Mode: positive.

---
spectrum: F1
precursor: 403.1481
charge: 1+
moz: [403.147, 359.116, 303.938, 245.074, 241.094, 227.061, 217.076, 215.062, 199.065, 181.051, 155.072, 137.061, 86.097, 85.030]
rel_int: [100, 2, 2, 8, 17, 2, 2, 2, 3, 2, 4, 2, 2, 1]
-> Not annotated. tR 73 s.

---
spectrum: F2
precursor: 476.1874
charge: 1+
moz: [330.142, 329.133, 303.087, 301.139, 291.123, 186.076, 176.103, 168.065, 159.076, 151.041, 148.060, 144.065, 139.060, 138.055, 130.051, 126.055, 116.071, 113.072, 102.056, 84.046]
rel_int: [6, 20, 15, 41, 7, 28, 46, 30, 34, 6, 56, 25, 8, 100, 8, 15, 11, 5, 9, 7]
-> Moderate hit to (anNAM)-Ae, CC(=O)NC1C2OCC(O2)C(O)C1OC(C)C(=O)NC(C)C(=O)NC(CCC(=O)O)C(=O)O; C19H29N3O11 as [M+H]+. The formula is firmer than the structure. Compound class: Organic acids and derivatives / Carboxylic acids and derivatives. tR 77 s.
Peak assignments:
301.139 = C13H21N2O6+
186.076 = C8H12NO4+
168.065 = C8H10NO3+
148.060 = C5H10NO4+
144.065 = C6H10NO3+
138.055 = C7H8NO2+
126.055 = C6H8NO2+
116.071 = C5H10NO2+

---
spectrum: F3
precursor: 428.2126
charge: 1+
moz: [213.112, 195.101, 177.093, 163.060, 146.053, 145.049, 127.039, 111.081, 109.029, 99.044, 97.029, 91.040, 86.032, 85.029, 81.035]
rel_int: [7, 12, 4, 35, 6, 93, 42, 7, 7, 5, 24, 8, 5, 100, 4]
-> Ion C17H34NO11+, likely [M+NH4]+ of C17H30O11; structure open. Class: Fatty Acyls. tR 85 s.
Ranked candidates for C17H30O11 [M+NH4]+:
CC(C)=CCOC1OC(COC2OC(CO)C(O)C(O)C2O)C(O)C(O)C1O (35%)
Lentztrehalose B, CC(C)=CCOC1C(CO)OC(OC2OC(CO)C(O)C(O)C2O)C(O)C1O (3%)
something else (62%)
Peak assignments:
213.112 = C11H17O4+
195.101 = C11H15O3+
163.060 = C6H11O5+
145.049 = C6H9O4+
127.039 = C6H7O3+
111.081 = C7H11O+
109.029 = C6H5O2+
99.044 = C5H7O2+
97.029 = C5H5O2+
91.040 = C3H7O3+
85.029 = C4H5O2+

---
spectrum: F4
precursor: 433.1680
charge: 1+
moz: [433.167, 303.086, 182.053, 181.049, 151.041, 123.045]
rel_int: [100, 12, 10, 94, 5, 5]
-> Ion C17H30NaO11+, likely [M+Na]+ of C17H30O11; structure open. Class: Fatty Acyls. This ion alone may not settle the call. tR 86 s.
Peak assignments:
433.167 = precursor
181.049 = C9H9O4+

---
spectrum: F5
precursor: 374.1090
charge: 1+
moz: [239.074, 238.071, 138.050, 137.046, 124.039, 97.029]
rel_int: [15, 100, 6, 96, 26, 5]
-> Ion C16H16N5O6+, likely [M+H]+ of C16H15N5O6; structure open. Class: Purine nucleosides. tR 93 s.
Ranked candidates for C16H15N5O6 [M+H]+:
O=C(OCC1OC(n2cnc3c(=O)[nH]cnc32)C(O)C1O)c1ccncc1 (in silico) (17%)
something else (83%)
Peak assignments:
238.071 = C11H12NO5+
137.046 = C5H5N4O+
124.039 = C6H6NO2+
97.029 = C5H5O2+

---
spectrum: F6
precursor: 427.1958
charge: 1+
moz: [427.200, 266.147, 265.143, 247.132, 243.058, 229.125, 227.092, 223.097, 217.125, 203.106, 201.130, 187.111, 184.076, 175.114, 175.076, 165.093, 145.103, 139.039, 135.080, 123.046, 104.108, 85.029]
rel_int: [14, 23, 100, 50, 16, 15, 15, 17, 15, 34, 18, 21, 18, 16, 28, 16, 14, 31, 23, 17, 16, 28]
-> Ion C21H31O9+, likely [M+H]+ of C21H30O9; structure open. tR 97 s.
Peak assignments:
427.200 = precursor
265.143 = C15H21O4+
247.132 = C15H19O3+
227.092 = C11H15O5+
223.097 = C12H15O4+
203.106 = C13H15O2+
187.111 = C13H15O+
175.076 = C11H11O2+
139.039 = C7H7O3+
85.029 = C4H5O2+

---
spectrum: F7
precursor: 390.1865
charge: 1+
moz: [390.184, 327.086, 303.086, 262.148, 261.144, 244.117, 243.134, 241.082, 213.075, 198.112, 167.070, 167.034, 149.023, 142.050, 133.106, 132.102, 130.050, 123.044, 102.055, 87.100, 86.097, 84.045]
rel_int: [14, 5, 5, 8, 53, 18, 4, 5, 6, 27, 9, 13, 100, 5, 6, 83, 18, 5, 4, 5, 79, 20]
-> Ion C16H28N3O8+, likely [M+H]+ of C16H27N3O8; structure open. Class: Carboxylic acids and derivatives. tR 98 s.
Ranked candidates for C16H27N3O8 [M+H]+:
CC(C)CC(NC(=O)CCC(N)C(=O)O)C(=O)NC(CCC(=O)O)C(=O)O (23%)
CC(C)CC(NC(=O)CCC(NC(=O)CCC(N)C(=O)O)C(=O)O)C(=O)O (in silico) (16%)
something else (61%)
Peak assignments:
390.184 = precursor
261.144 = C11H21N2O5+
244.117 = C11H18NO5+
243.134 = C11H19N2O4+
241.082 = C10H13N2O5+
198.112 = C10H16NO3+
167.070 = C9H11O3+
167.034 = C8H7O4+
149.023 = C8H5O3+
142.050 = C6H8NO3+
132.102 = C6H14NO2+
130.050 = C5H8NO3+
123.044 = C7H7O2+
102.055 = C4H8NO2+
86.097 = C5H12N+
84.045 = C4H6NO+

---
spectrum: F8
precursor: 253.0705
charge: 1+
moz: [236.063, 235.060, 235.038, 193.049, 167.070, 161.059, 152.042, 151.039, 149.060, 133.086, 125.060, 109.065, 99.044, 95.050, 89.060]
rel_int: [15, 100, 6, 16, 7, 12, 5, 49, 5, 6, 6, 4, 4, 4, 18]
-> Ion C12H13O6+, likely [M+H]+ of C12H12O6; structure open. tR 101 s.
Ranked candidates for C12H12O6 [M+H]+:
Cc1cc(O)cc2c1C(=O)CC(O)(CC(=O)O)O2 (in silico) (10%)
5-(2,4-dihydroxy-6-methylphenyl)-3,5-dioxopentanoic acid, Cc1cc(O)cc(O)c1C(=O)CC(=O)CC(=O)O (6%)
CC1(O)CC(=O)c2c(CC(=O)O)cc(O)cc2O1 (in silico) (6%)
something else (78%)
Peak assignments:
235.060 = C12H11O5+ loss of H2O
193.049 = C10H9O4+ loss of C2H4O2
167.070 = C9H11O3+ loss of C3H2O3
161.059 = C10H9O2+ loss of C2H4O4
151.039 = C8H7O3+
149.060 = C9H9O2+
125.060 = C7H9O2+
109.065 = C7H9O+
99.044 = C5H7O2+
89.060 = C4H9O2+

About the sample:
Listed for the study as a whole: Homo sapiens, environmental samples
Acquired on: Orbitrap (Q-Exactive)
Preparation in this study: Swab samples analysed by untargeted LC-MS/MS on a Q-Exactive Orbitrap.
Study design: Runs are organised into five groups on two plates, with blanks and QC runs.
Sample: material: swab
